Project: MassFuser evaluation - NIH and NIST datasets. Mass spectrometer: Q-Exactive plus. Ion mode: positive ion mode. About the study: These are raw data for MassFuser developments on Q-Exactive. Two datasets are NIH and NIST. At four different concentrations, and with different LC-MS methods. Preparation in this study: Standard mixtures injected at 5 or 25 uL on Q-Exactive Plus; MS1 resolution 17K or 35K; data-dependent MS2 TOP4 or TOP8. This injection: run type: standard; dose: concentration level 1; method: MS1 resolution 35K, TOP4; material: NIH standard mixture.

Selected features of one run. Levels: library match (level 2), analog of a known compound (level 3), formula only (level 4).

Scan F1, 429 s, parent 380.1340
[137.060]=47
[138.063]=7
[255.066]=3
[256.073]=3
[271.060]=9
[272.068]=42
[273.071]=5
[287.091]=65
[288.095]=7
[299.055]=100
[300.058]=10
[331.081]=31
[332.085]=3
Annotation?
Level 3: C18H18O8 | [M+NH4]+ | methyl asterrate or isomer | COC(=O)c1cc(O)cc(OC)c1Oc1cc(C)cc(O)c1C(=O)OC.
Peak assignments: 255.066 C15H11O4+ | 271.060 C15H11O5+ | 272.068 C15H12O5+• | 287.091 C16H15O5+ (C2H7NO3 lost) | 299.055 C16H11O6+ (C2H11NO2 lost) | 331.081 C17H15O7+ (CH7NO lost)

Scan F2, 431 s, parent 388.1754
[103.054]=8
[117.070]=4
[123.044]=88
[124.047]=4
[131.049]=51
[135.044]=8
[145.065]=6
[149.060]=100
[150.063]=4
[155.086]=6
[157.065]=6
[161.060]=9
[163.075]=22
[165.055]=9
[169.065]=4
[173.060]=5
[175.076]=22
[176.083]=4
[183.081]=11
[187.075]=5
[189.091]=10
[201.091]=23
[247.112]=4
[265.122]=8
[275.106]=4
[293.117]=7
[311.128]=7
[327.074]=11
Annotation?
Ion C21H26NO6+, likely [M+NH4]+ of C21H22O6; structure open. Estimated probability 0.96.
Peak assignments: 103.054 C8H7+ | 117.070 C9H9+ | 123.044 C7H7O2+ | 131.049 C9H7O+ | 135.044 C8H7O2+ | 145.065 C10H9O+ | 149.060 C9H9O2+ | 155.086 C12H11+ | 157.065 C11H9O+ | 161.060 C10H9O2+ | 163.075 C10H11O2+ | 165.055 C9H9O3+ | 173.060 C11H9O2+ | 175.076 C11H11O2+ | 183.081 C13H11O+ | 187.075 C12H11O2+ | 189.091 C12H13O2+ | 201.091 C13H13O2+ | 247.112 C18H15O+ | 265.122 C18H17O2+ | 293.117 C19H17O3+ (C2H9NO3 lost) | 311.128 C19H19O4+ (C2H7NO2 lost)

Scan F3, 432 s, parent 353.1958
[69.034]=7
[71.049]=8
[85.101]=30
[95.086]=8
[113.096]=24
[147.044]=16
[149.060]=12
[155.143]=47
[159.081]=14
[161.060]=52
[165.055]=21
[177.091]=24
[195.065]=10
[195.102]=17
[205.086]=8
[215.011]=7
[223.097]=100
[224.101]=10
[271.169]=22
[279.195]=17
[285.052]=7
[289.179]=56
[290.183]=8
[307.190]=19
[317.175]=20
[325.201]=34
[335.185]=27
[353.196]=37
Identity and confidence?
Ion formula C19H29O6+; adduct and structure open. Estimated probability 0.98.
Peak assignments: 69.034 C4H5O+ | 71.049 C4H7O+ | 85.101 C6H13+ | 95.086 C7H11+ | 113.096 C7H13O+ | 147.044 C9H7O2+ | 149.060 C9H9O2+ | 155.143 C10H19O+ | 159.081 C11H11O+ | 161.060 C10H9O2+ | 165.055 C9H9O3+ | 177.091 C11H13O2+ | 195.065 C10H11O4+ | 195.102 C11H15O3+ | 205.086 C12H13O3+ | 223.097 C12H15O4+ | 271.169 C18H23O2+ (CH6O4 lost) | 279.195 C17H27O3+ (C2H2O3 lost) | 289.179 C18H25O3+ (CH2O2 + H2O lost) | 307.190 C18H27O4+ (CH2O2 lost) | 317.175 C19H25O4+ (2 H2O lost) | 325.201 C18H29O5+ (CO lost) | 335.185 C19H27O5+ (H2O lost) | 353.196 C19H29O6+ (precursor)

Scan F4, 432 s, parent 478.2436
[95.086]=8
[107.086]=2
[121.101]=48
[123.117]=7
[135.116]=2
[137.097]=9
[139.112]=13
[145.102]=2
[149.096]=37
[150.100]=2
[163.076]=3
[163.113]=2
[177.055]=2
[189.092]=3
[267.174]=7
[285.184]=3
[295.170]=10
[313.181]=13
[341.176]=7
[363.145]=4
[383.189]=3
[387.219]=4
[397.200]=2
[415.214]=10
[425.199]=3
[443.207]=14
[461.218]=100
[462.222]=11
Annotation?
Ion C25H36NO8+, likely [M+NH4]+ of C25H32O8; structure open. Estimated probability 0.98.
Peak assignments: 95.086 C7H11+ | 121.101 C9H13+ | 123.117 C9H15+ | 137.097 C9H13O+ | 139.112 C9H15O+ | 149.096 C10H13O+ | 267.174 C19H23O+ | 295.170 C20H23O2+ | 313.181 C20H25O3+ | 341.176 C21H25O4+ | 443.207 C25H31O7+ (H2O + NH3 lost) | 461.218 C25H33O8+ (NH3 lost)

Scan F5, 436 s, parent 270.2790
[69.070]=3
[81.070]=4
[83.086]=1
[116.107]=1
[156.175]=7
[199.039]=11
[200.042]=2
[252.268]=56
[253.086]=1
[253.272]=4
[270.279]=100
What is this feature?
Ion C17H36NO+, likely [M+H]+ of C17H35NO; structure open. Estimated probability 0.90.
Peak assignments: 69.070 C5H9+ | 81.070 C6H9+ | 156.175 C10H22N+ | 252.268 C17H34N+ (H2O lost) | 270.279 C17H36NO+ (precursor)

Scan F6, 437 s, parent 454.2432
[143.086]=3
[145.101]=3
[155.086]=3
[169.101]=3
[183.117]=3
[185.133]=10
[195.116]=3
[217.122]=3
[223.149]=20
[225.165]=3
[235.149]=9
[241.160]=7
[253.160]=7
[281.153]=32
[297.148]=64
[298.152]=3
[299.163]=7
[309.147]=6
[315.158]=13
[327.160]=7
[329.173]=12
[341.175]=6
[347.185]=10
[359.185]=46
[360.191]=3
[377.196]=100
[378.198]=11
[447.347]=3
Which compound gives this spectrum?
Ion C23H36NO8+, likely [M+NH4]+ of C23H32O8; structure open. Estimated probability 0.90.
Peak assignments: 185.133 C14H17+ | 223.149 C17H19+ | 235.149 C18H19+ | 241.160 C17H21O+ | 327.160 C20H23O4+ | 341.175 C21H25O4+ | 347.185 C20H27O5+ | 359.185 C21H27O5+ (C2H9NO3 lost) | 377.196 C21H29O6+ (C2H7NO2 lost)

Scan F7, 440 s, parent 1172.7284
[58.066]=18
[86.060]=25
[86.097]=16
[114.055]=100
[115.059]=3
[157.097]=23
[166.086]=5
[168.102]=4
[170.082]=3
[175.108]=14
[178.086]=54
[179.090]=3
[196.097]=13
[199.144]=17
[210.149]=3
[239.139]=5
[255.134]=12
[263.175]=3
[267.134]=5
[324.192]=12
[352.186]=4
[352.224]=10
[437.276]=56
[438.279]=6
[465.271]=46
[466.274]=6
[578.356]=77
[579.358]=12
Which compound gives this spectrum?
Tentative composition C58H98N11O14+. Estimated probability 0.89.
Peak assignments: 58.066 C3H8N+ | 86.060 C4H8NO+ | 86.097 C5H12N+ | 114.055 C5H8NO2+ | 157.097 C7H13N2O2+ | 166.086 C9H12NO2+ | 168.102 C9H14NO2+ | 175.108 C7H15N2O3+ | 178.086 C10H12NO2+ | 196.097 C10H14NO3+ | 199.144 C10H19N2O2+ | 239.139 C12H19N2O3+ | 255.134 C12H19N2O4+ | 267.134 C13H19N2O4+ | 324.192 C16H26N3O4+

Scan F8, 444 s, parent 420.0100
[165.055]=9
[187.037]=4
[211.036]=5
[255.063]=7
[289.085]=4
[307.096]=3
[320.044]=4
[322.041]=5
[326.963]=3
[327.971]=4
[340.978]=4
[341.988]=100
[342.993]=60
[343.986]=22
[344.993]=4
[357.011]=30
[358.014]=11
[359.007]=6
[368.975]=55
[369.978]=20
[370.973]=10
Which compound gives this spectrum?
Not annotated.

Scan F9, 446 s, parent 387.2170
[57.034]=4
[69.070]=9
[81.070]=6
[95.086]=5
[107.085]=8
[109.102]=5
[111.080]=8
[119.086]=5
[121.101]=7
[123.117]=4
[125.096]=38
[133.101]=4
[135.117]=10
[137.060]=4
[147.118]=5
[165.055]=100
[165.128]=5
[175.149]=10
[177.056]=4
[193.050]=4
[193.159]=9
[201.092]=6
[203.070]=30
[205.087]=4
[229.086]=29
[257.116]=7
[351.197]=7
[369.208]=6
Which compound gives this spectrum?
Ion formula C23H31O5+; adduct and structure open. Estimated probability 0.96.
Peak assignments: 69.070 C5H9+ | 81.070 C6H9+ | 95.086 C7H11+ | 107.085 C8H11+ | 109.102 C8H13+ | 111.080 C7H11O+ | 119.086 C9H11+ | 121.101 C9H13+ | 125.096 C8H13O+ | 133.101 C10H13+ | 135.117 C10H15+ | 147.118 C11H15+ | 165.055 C9H9O3+ | 165.128 C11H17O+ | 175.149 C13H19+ | 193.159 C13H21O+ | 201.092 C13H13O2+ | 203.070 C12H11O3+ | 205.087 C12H13O3+ | 229.086 C14H13O3+ | 257.116 C16H17O3+ | 351.197 C23H27O3+ (2 H2O lost)

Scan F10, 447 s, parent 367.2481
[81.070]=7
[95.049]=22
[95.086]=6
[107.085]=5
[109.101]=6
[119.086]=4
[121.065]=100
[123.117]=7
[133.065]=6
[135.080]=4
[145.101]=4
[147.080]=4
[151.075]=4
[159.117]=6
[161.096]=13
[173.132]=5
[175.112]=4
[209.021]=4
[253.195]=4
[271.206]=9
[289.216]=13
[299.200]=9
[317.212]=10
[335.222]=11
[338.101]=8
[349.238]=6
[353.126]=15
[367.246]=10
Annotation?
Tentative composition C21H35O5+. Estimated probability 0.54.
Peak assignments: 81.070 C6H9+ | 95.049 C6H7O+ | 95.086 C7H11+ | 107.085 C8H11+ | 109.101 C8H13+ | 121.065 C8H9O+ | 123.117 C9H15+ | 133.065 C9H9O+ | 145.101 C11H13+ | 159.117 C12H15+ | 161.096 C11H13O+ | 173.132 C13H17+ | 175.112 C12H15O+ | 253.195 C19H25+ | 271.206 C19H27O+ (C2H8O4 lost) | 289.216 C19H29O2+ (C2H6O3 lost) | 299.200 C20H27O2+ (CH8O3 lost) | 317.212 C20H29O3+ (CH6O2 lost) | 335.222 C20H31O4+ (CH4O lost) | 349.238 C21H33O4+ (H2O lost) | 367.246 C21H35O5+ (precursor)

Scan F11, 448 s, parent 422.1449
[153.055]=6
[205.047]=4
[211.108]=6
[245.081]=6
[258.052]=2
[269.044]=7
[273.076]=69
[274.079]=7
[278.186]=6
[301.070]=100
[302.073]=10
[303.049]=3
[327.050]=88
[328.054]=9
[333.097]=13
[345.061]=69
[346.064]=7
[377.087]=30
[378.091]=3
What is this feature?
Ion formula C20H24NO9+; adduct and structure open. Estimated probability 0.99.
Peak assignments: 153.055 C8H9O3+ | 245.081 C14H13O4+ | 273.076 C15H13O5+ | 301.070 C16H13O6+ | 327.050 C17H11O7+ (C3H13NO2 lost) | 333.097 C17H17O7+ (C3H7NO2 lost) | 345.061 C17H13O8+ (C3H11NO lost) | 377.087 C18H17O9+ (C2H7N lost)

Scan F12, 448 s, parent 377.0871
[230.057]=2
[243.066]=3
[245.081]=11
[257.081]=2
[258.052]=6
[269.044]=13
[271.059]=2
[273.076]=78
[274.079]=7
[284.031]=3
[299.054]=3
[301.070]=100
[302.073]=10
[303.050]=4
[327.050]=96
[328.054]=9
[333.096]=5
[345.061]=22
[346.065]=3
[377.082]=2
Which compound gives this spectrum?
Ion formula C18H17O9+; adduct and structure open. Estimated probability 0.99.
Peak assignments: 245.081 C14H13O4+ | 269.044 C15H9O5+ | 273.076 C15H13O5+ | 301.070 C16H13O6+ (C2H4O3 lost) | 303.050 C15H11O7+ (C3H6O2 lost) | 327.050 C17H11O7+ (CH6O2 lost) | 333.096 C17H17O7+ (CO2 lost) | 345.061 C17H13O8+ (CH4O lost)

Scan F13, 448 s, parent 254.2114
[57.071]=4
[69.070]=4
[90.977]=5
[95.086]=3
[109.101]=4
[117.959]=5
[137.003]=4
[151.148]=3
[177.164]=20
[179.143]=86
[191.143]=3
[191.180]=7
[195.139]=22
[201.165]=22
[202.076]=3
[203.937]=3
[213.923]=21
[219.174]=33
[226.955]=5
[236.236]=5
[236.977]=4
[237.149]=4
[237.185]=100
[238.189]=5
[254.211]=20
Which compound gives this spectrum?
Ion formula C15H28NO2+; adduct and structure open. Estimated probability 1.00.
Peak assignments: 57.071 C4H9+ | 177.164 C13H21+ (C2H7NO2 lost) | 179.143 C12H19O+ (C3H9NO lost) | 191.180 C14H23+ (CH5NO2 lost) | 195.139 C12H19O2+ (C3H9N lost) | 201.165 C15H21+ (2 H2O + NH3 lost) | 219.174 C15H23O+ (H2O + NH3 lost) | 237.185 C15H25O2+ (NH3 lost) | 254.211 C15H28NO2+ (precursor)

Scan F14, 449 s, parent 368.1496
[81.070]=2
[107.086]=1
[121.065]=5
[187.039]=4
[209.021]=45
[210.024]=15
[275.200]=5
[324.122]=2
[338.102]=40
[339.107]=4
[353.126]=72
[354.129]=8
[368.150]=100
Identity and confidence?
Ion formula C21H22NO5+; adduct and structure open. Estimated probability 0.99.
Peak assignments: 121.065 C8H9O+ | 187.039 C11H7O3+ | 338.102 C19H16NO5+ (C2H6 lost) | 353.126 C20H19NO5+• | 368.150 C21H22NO5+ (precursor)

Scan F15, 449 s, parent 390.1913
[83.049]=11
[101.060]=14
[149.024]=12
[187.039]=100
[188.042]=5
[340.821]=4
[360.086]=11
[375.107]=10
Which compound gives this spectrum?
Ion C21H28NO6+, likely [M+NH4]+ of C21H24O6; structure open. Estimated probability 0.98.
Peak assignments: 83.049 C5H7O+ | 101.060 C5H9O2+ | 149.024 C8H5O3+ | 187.039 C11H7O3+
Chance of each structure for C21H24O6 [M+NH4]+: CC(C)=CCC(OC(=O)C=C(C)C)c1cc(O)c2c(O)ccc(O)c2c1O 27% | none of these 73%

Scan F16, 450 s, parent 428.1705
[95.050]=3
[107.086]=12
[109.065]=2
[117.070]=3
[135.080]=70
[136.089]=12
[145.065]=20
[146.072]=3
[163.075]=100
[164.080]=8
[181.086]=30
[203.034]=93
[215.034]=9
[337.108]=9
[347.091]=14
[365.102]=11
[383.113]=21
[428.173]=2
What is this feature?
Ion formula C23H26NO7+; adduct and structure open. Estimated probability 0.99.
Peak assignments: 107.086 C8H11+ | 135.080 C9H11O+ | 136.089 C9H12O+• | 145.065 C10H9O+ | 163.075 C10H11O2+ | 181.086 C10H13O3+ | 203.034 C11H7O4+ | 215.034 C12H7O4+ | 337.108 C20H17O5+ (C3H9NO2 lost) | 347.091 C21H15O5+ (C2H11NO2 lost) | 365.102 C21H17O6+ (C2H9NO lost) | 383.113 C21H19O7+ (C2H7N lost) | 428.173 C23H26NO7+ (precursor)

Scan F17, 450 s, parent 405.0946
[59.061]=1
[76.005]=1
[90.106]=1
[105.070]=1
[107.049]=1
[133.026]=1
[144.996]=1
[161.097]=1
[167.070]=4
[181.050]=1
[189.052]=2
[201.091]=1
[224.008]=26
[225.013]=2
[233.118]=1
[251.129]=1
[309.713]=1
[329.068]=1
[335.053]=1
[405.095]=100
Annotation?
Level 3: C21H18O7 | [M+Na]+ | 9-[[3-methyl-3-[(4-methyl-5-oxo-2H-furan-2-yl)methyl]oxiran-2-yl]methoxy]furo[3,2-g]chromen-7-one or isomer | CC1=CC(CC2(C)OC2COc2c3occc3cc3ccc(=O)oc23)OC1=O.
Peak assignments: 133.026 C6H6NaO2+ | 189.052 C9H10NaO3+ | 335.053 C17H12NaO6+ (C4H6O lost) | 405.095 C21H18NaO7+ (precursor)

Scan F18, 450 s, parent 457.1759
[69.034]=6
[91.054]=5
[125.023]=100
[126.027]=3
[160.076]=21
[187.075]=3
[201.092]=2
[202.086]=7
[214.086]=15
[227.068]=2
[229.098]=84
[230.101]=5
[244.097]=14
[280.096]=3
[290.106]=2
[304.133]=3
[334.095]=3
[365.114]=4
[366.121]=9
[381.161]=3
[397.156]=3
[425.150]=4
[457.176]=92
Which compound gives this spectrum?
Ion C27H25N2O5+, likely [M+H]+ of C27H24N2O5; structure open. Estimated probability 0.94.
Peak assignments: 69.034 C4H5O+ | 91.054 C7H7+ | 125.023 C6H5O3+ | 160.076 C10H10NO+ | 202.086 C12H12NO2+ | 214.086 C13H12NO2+ | 229.098 C13H13N2O2+ | 244.097 C14H14NO3+ | 365.114 C20H17N2O5+ (C7H8 lost) | 457.176 C27H25N2O5+ (precursor)
Chance of each structure for C27H24N2O5 [M+H]+: Aspernigrin B, COc1cc(C(Cc2ccccc2)n2cc(C(N)=O)c(=O)cc2Cc2ccccc2)oc(=O)c1 70% | none of these 30%

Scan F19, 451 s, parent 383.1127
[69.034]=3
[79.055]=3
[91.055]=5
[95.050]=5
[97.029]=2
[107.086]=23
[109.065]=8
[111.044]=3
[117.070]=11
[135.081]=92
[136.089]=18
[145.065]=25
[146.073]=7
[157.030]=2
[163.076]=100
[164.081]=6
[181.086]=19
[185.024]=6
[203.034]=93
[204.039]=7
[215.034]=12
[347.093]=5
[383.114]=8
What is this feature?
[M+H]+ of 9-[[3-methyl-3-[(4-methyl-5-oxo-2H-furan-2-yl)methyl]oxiran-2-yl]methoxy]furo[3,2-g]chromen-7-one (C21H18O7); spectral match. CC1=CC(CC2(C)OC2COc2c3occc3cc3ccc(=O)oc23)OC1=O Possibly an in-source product of F16.
Peak assignments: 95.050 C6H7O+ | 97.029 C5H5O2+ (piece *C1C=C(C)C(=O)O1) | 107.086 C8H11+ | 109.065 C7H9O+ | 111.044 C6H7O2+ (piece *CC1C=C(C)C(=O)O1) | 117.070 C9H9+ | 135.081 C9H11O+ | 136.089 C9H12O+• | 145.065 C10H9O+ | 163.076 C10H11O2+ | 181.086 C10H13O3+ (piece *CC1OC1(C)CC1C=C(C)C(=O)O1) | 203.034 C11H7O4+ (piece *Oc1c2occc2cc2ccc(=O)oc12) | 215.034 C12H7O4+ (piece *COc1c2occc2cc2ccc(=O)oc12) | 347.093 C21H15O5+ (2 H2O lost) | 383.114 C21H19O7+ (precursor)

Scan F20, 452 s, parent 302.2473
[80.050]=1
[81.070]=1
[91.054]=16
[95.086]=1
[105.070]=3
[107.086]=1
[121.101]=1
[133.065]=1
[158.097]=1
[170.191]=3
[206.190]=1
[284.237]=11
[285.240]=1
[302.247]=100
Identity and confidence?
Ion formula C20H32NO+; adduct and structure open. Estimated probability 0.97.
Peak assignments: 80.050 C5H6N+ | 81.070 C6H9+ | 91.054 C7H7+ | 95.086 C7H11+ | 105.070 C8H9+ | 107.086 C8H11+ | 133.065 C9H9O+ | 170.191 C11H24N+ | 206.190 C14H24N+ (C6H8O lost) | 284.237 C20H30N+ (H2O lost) | 302.247 C20H32NO+ (precursor)

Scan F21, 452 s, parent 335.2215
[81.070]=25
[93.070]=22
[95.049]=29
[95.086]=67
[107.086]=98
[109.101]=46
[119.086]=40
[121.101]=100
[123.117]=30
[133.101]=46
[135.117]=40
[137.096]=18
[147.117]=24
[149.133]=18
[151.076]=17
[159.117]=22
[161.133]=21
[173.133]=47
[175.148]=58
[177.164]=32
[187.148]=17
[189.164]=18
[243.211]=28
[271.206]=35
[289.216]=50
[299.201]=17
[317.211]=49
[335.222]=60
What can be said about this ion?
Ion formula C20H31O4+; adduct and structure open. Estimated probability 1.00.
Peak assignments: 81.070 C6H9+ | 93.070 C7H9+ | 95.049 C6H7O+ | 95.086 C7H11+ | 107.086 C8H11+ | 109.101 C8H13+ | 119.086 C9H11+ | 121.101 C9H13+ | 123.117 C9H15+ | 133.101 C10H13+ | 135.117 C10H15+ | 137.096 C9H13O+ | 147.117 C11H15+ | 149.133 C11H17+ | 151.076 C9H11O2+ | 159.117 C12H15+ | 161.133 C12H17+ | 173.133 C13H17+ | 175.148 C13H19+ | 177.164 C13H21+ | 187.148 C14H19+ | 189.164 C14H21+ | 243.211 C18H27+ (C2H4O4 lost) | 271.206 C19H27O+ (CH2O2 + H2O lost) | 289.216 C19H29O2+ (CH2O2 lost) | 299.201 C20H27O2+ (2 H2O lost) | 317.211 C20H29O3+ (H2O lost) | 335.222 C20H31O4+ (precursor)

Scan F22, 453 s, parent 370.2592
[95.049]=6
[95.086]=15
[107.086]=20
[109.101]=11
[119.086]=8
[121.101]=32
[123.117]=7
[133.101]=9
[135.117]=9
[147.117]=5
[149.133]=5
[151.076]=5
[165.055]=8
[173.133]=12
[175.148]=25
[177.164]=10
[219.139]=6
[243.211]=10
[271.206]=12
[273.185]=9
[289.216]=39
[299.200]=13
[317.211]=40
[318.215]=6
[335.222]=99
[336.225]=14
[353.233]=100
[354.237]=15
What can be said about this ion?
Ion C20H36NO5+, likely [M+NH4]+ of C20H32O5; structure open. Estimated probability 0.98.
Peak assignments: 95.049 C6H7O+ | 95.086 C7H11+ | 107.086 C8H11+ | 109.101 C8H13+ | 119.086 C9H11+ | 121.101 C9H13+ | 123.117 C9H15+ | 133.101 C10H13+ | 135.117 C10H15+ | 147.117 C11H15+ | 149.133 C11H17+ | 151.076 C9H11O2+ | 165.055 C9H9O3+ | 173.133 C13H17+ | 175.148 C13H19+ | 177.164 C13H21+ | 243.211 C18H27+ | 271.206 C19H27O+ (CH9NO4 lost) | 273.185 C18H25O2+ (C2H11NO3 lost) | 289.216 C19H29O2+ (CH7NO3 lost) | 299.200 C20H27O2+ (H9NO3 lost) | 317.211 C20H29O3+ (2 H2O + NH3 lost) | 335.222 C20H31O4+ (H2O + NH3 lost) | 353.233 C20H33O5+ (NH3 lost)
